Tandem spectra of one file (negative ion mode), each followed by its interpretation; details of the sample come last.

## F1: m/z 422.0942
61.9883 [1000]  59.0139 [78](C2H3O2-)  123.0453 [46](C7H7O2-)  71.0138 [40](C3H3O2-)
ID: Formula only (level 4): ion C15H20NO13-; adduct uncertain. Collision energy 27.5.

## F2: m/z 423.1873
59.0138 [1000](C2H3O2-)  201.1133 [536](C10H17O4-)  87.0452 [328](C4H7O2-)  71.0138 [196](C3H3O2-)  223.0613 [176](C11H11O5-)  89.0245 [152](C3H5O3-)  101.0244 [149](C4H5O3-)  61.9884 [147]  96.9697 [145]  113.0244 [100](C5H5O3-)  78.9591 [92]  225.1133 [81](C12H17O4- (loss of C6H14O7))  119.0353 [72](C4H7O4-)  208.0373 [70]  139.1127 [69](C9H15O-)  85.0297 [67](C4H5O2-)  149.0248 [62](C8H5O3-)  164.0477 [59]  80.9168 [57]  135.0454 [51](C8H7O2-)  423.1890 [51](precursor)  119.0503 [47](C8H7O-)  161.0455 [47](C6H9O5-)  200.9962 [45]  154.0511 [44]  363.1659 [44](C16H27O9- (loss of C2H4O2))  202.1169 [41]  243.1227 [37]  112.0406 [35]  150.0322 [32]  179.0565 [32]
ID: Composition C18H31O11-; not identified further. Collision energy 27.5.

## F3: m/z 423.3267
423.3269 [1000](precursor)  387.3056 [525](C29H39- (loss of 2 H2O))  406.2861 [319]  388.3098 [105]  97.0659 [100](C6H9O-)  405.3177 [95](C29H41O- (loss of H2O))  421.3113 [85]  407.2910 [73]  389.2845 [43]  58.0060 [38]  175.0397 [33]  160.0167 [28]  381.2800 [28](C26H37O2- (loss of C3H6))  307.2066 [18]
ID: Composition C29H43O2-; not identified further. Collision energy 27.5.

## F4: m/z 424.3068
241.1809 [1000](C14H25O3- (loss of C10H17NO2))  211.1340 [764](C12H19O3-)  283.1915 [743](C16H27O4- (loss of C8H15NO))  424.3065 [734](precursor)  115.0765 [645](C6H11O2-)  229.1444 [562](C12H21O4- (loss of C12H21NO))  167.1441 [518](C11H19O-)  158.1187 [381](C8H16NO2-)  156.1029 [331](C8H14NO2-)  265.1810 [194](C16H25O3- (loss of C8H17NO2))  308.2236 [148](C18H30NO3- (loss of C6H12O2))  71.0502 [129](C4H7O-)  326.2332 [99]  242.1844 [86]  284.1949 [69]  161.0242 [60](C9H5O3-)  309.2054 [57]  212.1372 [49]  114.0924 [46](C6H12NO-)  169.1234 [46](C10H17O2-)  59.0137 [44](C2H3O2-)  230.1475 [43]  133.0298 [41](C8H5O2-)  265.2168 [36]  128.1079 [33]
ID: Likely formula C24H43NO5 ([M-H]-, ion C24H42NO5-). Collision energy 27.5.

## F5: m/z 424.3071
229.1444 [1000](C12H21O4- (loss of C12H21NO))  211.1341 [568](C12H19O3-)  169.1235 [512](C10H17O2-)  167.1443 [481](C11H19O-)  272.1866 [272](C14H26NO4- (loss of C10H16O))  424.3065 [265](precursor)  127.1130 [171](C8H15O-)  326.2336 [136](C18H32NO4- (loss of C6H10O))  71.0502 [123](C4H7O-)  230.1476 [78]  265.2172 [53](C17H29O2- (loss of C7H13NO3))  115.0765 [52](C6H11O2-)  254.1762 [49](C14H24NO3- (loss of C10H18O2))  212.1380 [44]  309.2072 [42](C18H29O4- (loss of C6H13NO))  170.1271 [34]  168.1474 [32]  182.1553 [32]  97.0660 [31]
ID: Likely formula C24H43NO5 ([M-H]-, ion C24H42NO5-). Likely class: Fatty Acyls. Collision energy 27.5.

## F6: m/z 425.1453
161.0245 [1000](C9H5O3-)  221.0818 [985](C12H13O4-)  59.0138 [450](C2H3O2-)  71.0502 [335](C4H7O-)  71.0138 [318](C3H3O2-)  73.0295 [276](C3H5O2-)  137.0245 [260](C7H5O3-)  135.0452 [253](C8H7O2-)  121.0295 [247](C7H5O2-)  93.0345 [152](C6H5O-)  179.0355 [134](C9H7O4-)  133.0295 [133](C8H5O2-)  101.0246 [131](C4H5O3-)  69.0346 [125](C4H5O-)  219.0302 [122](C11H7O5-)  113.0247 [119](C5H5O3-)  222.0853 [95]  105.0347 [79](C7H5O-)  162.0289 [78]  72.9932 [77](C2HO3-)  189.0185 [77]  177.0920 [71](C11H13O2-)  149.0245 [70](C8H5O3-)  83.0140 [69](C4H3O2-)  134.0374 [66]  159.0458 [62](C10H7O2-)  339.0494 [60]  145.0299 [54](C9H5O2-)  147.0457 [54](C9H7O2-)  149.0978 [52](C10H13O-)  278.7958 [49]  162.0163 [47]  410.3010 [46]  201.9356 [40]  87.0212 [39]
ID: Likely formula C20H26O10 ([M-H]-, ion C20H25O10-). Collision energy 27.5.

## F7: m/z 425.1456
119.0503 [1000](C8H7O-)  163.0401 [781](C9H7O3-)  120.0536 [53]  164.0436 [48]  263.1288 [43](C15H19O4- (loss of C5H6O6))  151.0767 [31]
ID: Level 4: C20H26O10 | [M-H]-. Collision energy 27.5.

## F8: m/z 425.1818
119.0503 [1000](C8H7O-)  163.0401 [836](C9H7O3-)  263.1287 [141](C15H19O4- (loss of C6H10O5))  151.0765 [100](C9H11O2-)  219.1387 [98](C14H19O2-)  161.0245 [68](C9H5O3-)  204.1153 [58]  120.0536 [55]  139.0767 [52](C8H11O2-)  135.0453 [50](C8H7O2-)  152.0844 [45]  164.0433 [42]  59.0138 [41](C2H3O2-)  145.0296 [39]  137.0245 [35]
ID: Likely formula C21H30O9 ([M-H]-, ion C21H29O9-). Collision energy 27.5.

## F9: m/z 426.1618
61.9883 [1000]  59.0138 [148](C2H3O2-)  161.0245 [69](C9H5O3-)  71.0139 [42](C3H3O2-)  135.0455 [41](C8H7O2-)  89.0245 [32]  101.0247 [31]  367.1602 [31]
ID: Precursor ion composition C16H28NO12-; no structure assigned. Collision energy 27.5.

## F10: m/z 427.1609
59.0138 [1000](C2H3O2-)  163.0766 [143](C10H11O2-)  148.0531 [111](C9H8O2-•)
ID: Composition C20H27O10-; not identified further. Collision energy 27.5.

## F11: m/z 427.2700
59.0138 [1000](C2H3O2-)  161.0245 [466](C9H5O3-)  133.0296 [152](C8H5O2-)  293.2126 [108](C18H29O3- (loss of C5H10O4))  150.0323 [40]  162.0278 [32]
ID: The ion is best explained as C23H39O7-. Collision energy 27.5.

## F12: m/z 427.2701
161.0245 [1000](C9H5O3-)  59.0138 [782](C2H3O2-)  133.0296 [265](C8H5O2-)  150.0322 [71]  162.0279 [56]  293.2137 [45](C18H29O3- (loss of C5H10O4))  149.0249 [44](C8H5O3-)
ID: Level 4: C23H39O7-. Collision energy 27.5.

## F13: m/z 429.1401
429.1396 [1000](precursor)  59.0138 [897](C2H3O2-)  152.0116 [825](C7H4O4-•)  108.0218 [801](C6H4O2-•)  109.0297 [600](C6H5O2-)  153.0195 [300](C7H5O4-)  71.0139 [235](C3H3O2-)  101.0244 [208](C4H5O3-)  387.2023 [163]  73.0295 [160](C3H5O2-)  357.0827 [140](C15H17O10- (loss of C4H8O))  113.0245 [115](C5H5O3-)  85.0295 [90](C4H5O2-)  89.0245 [77](C3H5O3-)  369.1909 [76]  83.0140 [59](C4H3O2-)  315.0730 [59](C13H15O9- (loss of C6H10O2))  135.0455 [56](C8H7O2-)  411.1287 [54]  95.0139 [48](C5H3O2-)  161.0460 [37](C6H9O5-)  123.0091 [34]  69.8830 [33]  119.0352 [28]
ID: Likely formula C19H26O11 ([M-H]-, ion C19H25O11-). Collision energy 27.5.

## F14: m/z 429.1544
203.0826 [1000](C11H11N2O2-)  225.0645 [682](C11H10N2NaO2-)  116.0507 [510](C8H6N- (*c1c[nH]c2ccccc12))  429.1544 [241](precursor)  74.0247 [149](C2H4NO2- glycinate)  142.0663 [140](C10H8N-)  130.0663 [135](C9H8N- (*Cc1c[nH]c2ccccc12))  72.0090 [115](C2H2NO2-)  159.0928 [104](C10H11N2- (*C(N)Cc1c[nH]c2ccccc12))  61.9883 [93]  204.0861 [67]  226.0681 [50]  137.0241 [36]
ID: C11H12N2O2, seen as [2M+Na-2H]-. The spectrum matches Tryptophan, c1cccc2c(CC(N)C(=O)O)c[nH]c12 (MSI level 2). Collision energy 27.5.

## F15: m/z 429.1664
369.1455 [1000](C20H21N2O5- (loss of C2H4O2))  134.0612 [577](C8H8NO-)  59.0138 [499](C2H3O2-)  190.0511 [174](C10H8NO3-)  429.1662 [160](precursor)  370.1489 [155]  222.0771 [144](C11H12NO4-)  337.1195 [130](C19H17N2O4- (loss of C3H8O3))  234.0770 [109](C12H12NO4- (loss of C10H13NO3))  132.0456 [75](C8H6NO-)  309.1244 [73](C18H17N2O3- (loss of C4H8O4))  106.0664 [57](C7H8N-)  387.1570 [39]  158.0247 [38]  277.0988 [35]
ID: Composition C22H25N2O7-; not identified further. Collision energy 27.5.

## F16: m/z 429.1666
369.1454 [1000](C20H21N2O5- (loss of C2H4O2))  134.0612 [565](C8H8NO-)  59.0138 [393](C2H3O2-)  190.0509 [184](C10H8NO3-)  370.1487 [182]  222.0771 [132](C11H12NO4-)  429.1672 [130](precursor)  337.1197 [128](C19H17N2O4- (loss of C3H8O3))  234.0768 [108](C12H12NO4- (loss of C10H13NO3))  309.1244 [74](C18H17N2O3- (loss of C4H8O4))  106.0664 [72](C7H8N-)  158.0246 [48]  277.0976 [45]  387.1569 [41](C20H23N2O6- (loss of C2H2O))  132.0458 [36]  249.1032 [33]  202.0504 [32]
ID: Composition C22H25N2O7-; not identified further. Collision energy 27.5.

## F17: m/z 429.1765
59.0138 [1000](C2H3O2-)  223.1340 [713](C13H19O3-)  267.1237 [486](C14H19O5- (loss of C6H10O5))  369.1547 [389]  187.1126 [195](C13H15O-)  71.0138 [139](C3H3O2-)  161.0971 [130](C11H13O-)  429.1758 [120](precursor)  101.0245 [97](C4H5O3-)  205.1233 [90](C13H17O2-)  309.1358 [83](C16H21O6- (loss of C4H8O4))  89.0243 [82](C3H5O3-)  249.1131 [80](C14H17O4- (loss of C6H12O6))  87.0088 [79](C3H3O3-)  189.0918 [77](C12H13O2-)  339.1452 [73](C17H23O7- (loss of C3H6O3))  161.1335 [71](C12H17-)  224.1377 [65]  229.1233 [60](C15H17O2-)  291.1230 [58]  137.0246 [56](C7H5O3-)  203.1082 [56](C13H15O2-)  85.0294 [50](C4H5O2-)  107.0502 [50](C7H7O-)  268.1275 [50]  113.0245 [42](C5H5O3-)  370.1566 [41]  57.0344 [38]  135.0452 [38]  119.0351 [36]  185.1336 [34]  97.0661 [33]  159.1182 [33]  134.0617 [32]  120.0585 [31]
ID: Composition C20H29O10-; not identified further. Collision energy 27.5.

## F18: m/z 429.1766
59.0138 [1000](C2H3O2-)  429.1797 [454](precursor)  175.0401 [185](C10H7O3-)  73.0295 [150](C3H5O2-)  71.0138 [131](C3H3O2-)  101.0244 [110](C4H5O3-)  160.0166 [104]  207.1026 [84](C12H15O3-)  387.1647 [54]  193.0505 [48](C10H9O4-)  89.0245 [43](C3H5O3-)  113.0244 [42](C5H5O3-)  83.0141 [39]  163.1127 [35]  135.0275 [32]
ID: Likely formula C20H30O10 ([M-H]-, ion C20H29O10-). Collision energy 27.5.
Possible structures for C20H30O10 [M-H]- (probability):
  CC(=O)OCC1OC(OCCC=CCC2C(=O)CCC2CC(=O)O)C(O)C(O)C1O (in silico): 0.15
  other: 0.85

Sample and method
Source given for the study: Perilla frutescens
Instrument: Q Exactive
Data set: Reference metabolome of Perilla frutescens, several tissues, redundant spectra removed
